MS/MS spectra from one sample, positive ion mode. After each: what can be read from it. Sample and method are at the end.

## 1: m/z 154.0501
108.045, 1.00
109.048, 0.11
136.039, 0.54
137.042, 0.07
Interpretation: Ion formula C7H8NO3+; adduct and structure open. Retention 0.6 min.
Assigned peaks: 136.039 = C7H6NO2+ (loss of H2O) | 108.045 = C6H6NO+ (loss of CH2O2)

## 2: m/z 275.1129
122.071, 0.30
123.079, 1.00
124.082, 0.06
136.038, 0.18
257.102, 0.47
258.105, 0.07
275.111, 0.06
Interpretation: Ion C13H15N4O3+, likely [M+H]+ of C13H14N4O3; structure open. Class: Benzene and substituted derivatives. Retention 0.8 min.
Assigned peaks: 275.111 = precursor | 257.102 = C13H13N4O2+ (loss of H2O) | 136.038 = C7H6NO2+ | 122.071 = C6H8N3+

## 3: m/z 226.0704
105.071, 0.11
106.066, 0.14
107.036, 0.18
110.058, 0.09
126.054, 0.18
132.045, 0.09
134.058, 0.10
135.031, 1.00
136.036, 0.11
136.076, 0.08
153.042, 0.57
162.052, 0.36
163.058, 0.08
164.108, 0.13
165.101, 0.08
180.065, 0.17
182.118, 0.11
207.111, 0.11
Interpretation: Ion C10H12NO5+, likely [M+H]+ of C10H11NO5; structure open. Retention 0.8 min.
Assigned peaks: 180.065 = C9H10NO3+ (loss of CH2O2) | 136.076 = C8H10NO+ (loss of C2H2O4) | 132.045 = C8H6NO+ (loss of C2H6O4) | 126.054 = C6H8NO2+ | 106.066 = C7H8N+

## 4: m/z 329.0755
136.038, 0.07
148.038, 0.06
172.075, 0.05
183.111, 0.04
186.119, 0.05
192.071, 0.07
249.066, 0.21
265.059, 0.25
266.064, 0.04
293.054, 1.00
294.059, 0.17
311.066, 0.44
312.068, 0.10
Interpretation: Ion C16H13N2O6+, likely [M+H]+ of C16H12N2O6; structure open. Retention 0.8 min.
Assigned peaks: 311.066 = C16H11N2O5+ (loss of H2O) | 293.054 = C16H9N2O4+ (loss of 2 H2O) | 265.059 = C15H9N2O3+ (loss of CH2O2 + H2O) | 249.066 = C15H9N2O2+ (loss of CH4O4) | 172.075 = C11H10NO+ | 148.038 = C8H6NO2+ | 136.038 = C7H6NO2+
Possible structures for C16H12N2O6 [M+H]+ (probability): 0.11 Actinocin, Cc1c2oc3c(C)ccc(C(=O)O)c3nc-2c(C(=O)O)c(N)c1=O | 0.89 something else

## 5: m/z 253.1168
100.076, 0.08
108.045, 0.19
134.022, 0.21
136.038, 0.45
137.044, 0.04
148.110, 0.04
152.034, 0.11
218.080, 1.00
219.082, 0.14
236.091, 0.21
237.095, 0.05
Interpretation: Ion C12H17N2O4+, likely [M+H]+ of C12H16N2O4; structure open. Class: Benzene and substituted derivatives. Retention 0.9 min.
Assigned peaks: 236.091 = C12H14NO4+ (loss of NH3) | 218.080 = C12H12NO3+ (loss of H2O + NH3) | 152.034 = C7H6NO3+ | 136.038 = C7H6NO2+ | 108.045 = C6H6NO+ | 100.076 = C5H10NO+
Possible structures for C12H16N2O4 [M+H]+ (probability): 0.50 5-(5-aminopentanoylamino)-2-hydroxybenzoic acid, NCCCCC(=O)Nc1ccc(O)c(C(=O)O)c1 | 0.04 5-(4-aminopentanoylamino)-2-hydroxybenzoic acid, CC(N)CCC(=O)Nc1ccc(O)c(C(=O)O)c1 | 0.46 something else

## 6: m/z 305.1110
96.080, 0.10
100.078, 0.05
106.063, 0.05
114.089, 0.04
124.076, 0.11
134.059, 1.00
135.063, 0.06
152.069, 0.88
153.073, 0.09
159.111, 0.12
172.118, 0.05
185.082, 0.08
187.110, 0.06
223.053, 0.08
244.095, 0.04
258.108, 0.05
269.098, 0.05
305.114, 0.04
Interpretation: Ion C15H17N2O5+, likely [M+H]+ of C15H16N2O5; structure open. Class: Pyridines and derivatives. Retention 0.9 min.
Assigned peaks: 305.114 = precursor | 244.095 = C14H14NO3+ (loss of CH3NO2) | 187.110 = C13H15O+ | 152.069 = C8H10NO2+ | 134.059 = C8H8NO+ | 124.076 = C7H10NO+ | 96.080 = C6H10N+

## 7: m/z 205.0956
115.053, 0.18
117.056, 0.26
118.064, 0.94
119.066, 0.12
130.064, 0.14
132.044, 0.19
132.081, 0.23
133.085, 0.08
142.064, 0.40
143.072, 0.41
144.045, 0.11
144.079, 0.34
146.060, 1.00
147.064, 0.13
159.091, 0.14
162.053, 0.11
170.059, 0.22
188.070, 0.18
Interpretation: [M+H]+ of C11H12N2O2. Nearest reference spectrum Tryptophan, OC(=O)C(N)Cc1c[nH]c2ccccc12; the fit is partial, so an isomer is as likely. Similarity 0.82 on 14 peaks. Retention 1.1 min.
Assigned peaks: 188.070 = C11H10NO2+ (loss of NH3) | 170.059 = C11H8NO+ (loss of H2O + NH3) | 159.091 = C10H11N2+ (loss of CH2O2) | 146.060 = C9H8NO+ (loss of C2H5NO) | 144.079 = C10H10N+ (loss of CH3NO2) | 142.064 = C10H8N+ (loss of CH5NO2) | 132.081 = C9H10N+ (loss of C2H3NO2) | 130.064 = C9H8N+ (loss of C2H5NO2) | 118.064 = C8H8N+ (loss of C3H5NO2) | 115.053 = C9H7+ (loss of C2H6N2O2)

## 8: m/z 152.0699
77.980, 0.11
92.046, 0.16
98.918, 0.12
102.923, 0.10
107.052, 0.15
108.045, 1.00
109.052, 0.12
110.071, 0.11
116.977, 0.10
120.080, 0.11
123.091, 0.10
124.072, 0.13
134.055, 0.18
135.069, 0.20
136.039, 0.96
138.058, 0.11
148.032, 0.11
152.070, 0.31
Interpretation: Ion formula C8H10NO2+; adduct and structure open. Retention 1.2 min.
Assigned peaks: 152.070 = precursor | 136.039 = C7H6NO2+ (loss of CH4) | 108.045 = C6H6NO+ (loss of C2H4O)

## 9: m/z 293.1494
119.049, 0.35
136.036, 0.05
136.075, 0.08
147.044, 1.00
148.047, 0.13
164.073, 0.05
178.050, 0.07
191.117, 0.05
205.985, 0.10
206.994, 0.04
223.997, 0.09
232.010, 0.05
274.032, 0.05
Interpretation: Ion formula C15H21N2O4+; adduct and structure open. Retention 1.7 min.
Assigned peaks: 191.117 = C11H15N2O+ | 178.050 = C9H8NO3+ | 147.044 = C9H7O2+ | 136.075 = C8H10NO+ | 119.049 = C8H7O+
Possible structures for C15H20N2O4 [M+H]+ (probability): 0.07 NC(CCCCNC(=O)C=Cc1ccc(O)cc1)C(=O)O (in silico) | 0.03 NCCCCC(NC(=O)C=Cc1ccc(O)cc1)C(=O)O (in silico) | 0.90 something else

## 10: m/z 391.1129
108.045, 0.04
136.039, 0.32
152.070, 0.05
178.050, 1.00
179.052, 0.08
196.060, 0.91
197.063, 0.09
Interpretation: Ion formula C18H19N2O8+; adduct and structure open. Retention 1.9 min.
Assigned peaks: 196.060 = C9H10NO4+ | 178.050 = C9H8NO3+ | 152.070 = C8H10NO2+ | 136.039 = C7H6NO2+ | 108.045 = C6H6NO+

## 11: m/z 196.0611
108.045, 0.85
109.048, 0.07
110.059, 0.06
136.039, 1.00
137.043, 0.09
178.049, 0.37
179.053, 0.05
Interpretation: Tentative: N-Acetyl Mesalazine (C9H9NO4, [M+H]+), c1cc(O)c(C(=O)O)cc1NC(C)=O, or a close isomer. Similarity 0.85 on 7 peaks. Retention 1.9 min.
Assigned peaks: 178.049 = C9H8NO3+ (loss of H2O) | 136.039 = C7H6NO2+ (loss of C2H4O2) | 110.059 = C6H8NO+ (loss of C3H2O3) | 108.045 = C6H6NO+ (loss of C3H4O3)

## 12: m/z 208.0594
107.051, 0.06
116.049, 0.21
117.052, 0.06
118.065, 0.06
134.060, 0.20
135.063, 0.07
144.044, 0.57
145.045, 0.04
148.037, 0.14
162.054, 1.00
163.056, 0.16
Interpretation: Ion C10H10NO4+, likely [M+H]+ of C10H9NO4; structure open. Retention 2.0 min.
Assigned peaks: 162.054 = C9H8NO2+ (loss of CH2O2) | 144.044 = C9H6NO+ (loss of CH2O2 + H2O) | 134.060 = C8H8NO+ (loss of C2H2O3) | 118.065 = C8H8N+ (loss of C2H2O4) | 116.049 = C8H6N+ (loss of C2H4O4)
Possible structures for C10H9NO4 [M+H]+ (probability): 0.14 2-(7-hydroxy-2-oxo-1,3-dihydroindol-3-yl)acetic acid, O=C(O)CC1C(=O)Nc2c(O)cccc21 | 0.05 2-(6-hydroxy-2-oxo-1,3-dihydroindol-3-yl)acetic acid, O=C(O)CC1C(=O)Nc2cc(O)ccc21 | 0.03 2-(5-hydroxy-2-oxo-1,3-dihydroindol-3-yl)acetic acid, O=C(O)CC1C(=O)Nc2ccc(O)cc21 (in silico) | 0.78 something else

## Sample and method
Listed for the study as a whole: Homo sapiens, Rattus norvegicus
MS platform: maXis
Preparation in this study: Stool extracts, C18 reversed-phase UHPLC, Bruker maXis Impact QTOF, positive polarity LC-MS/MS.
Material: stool
Method: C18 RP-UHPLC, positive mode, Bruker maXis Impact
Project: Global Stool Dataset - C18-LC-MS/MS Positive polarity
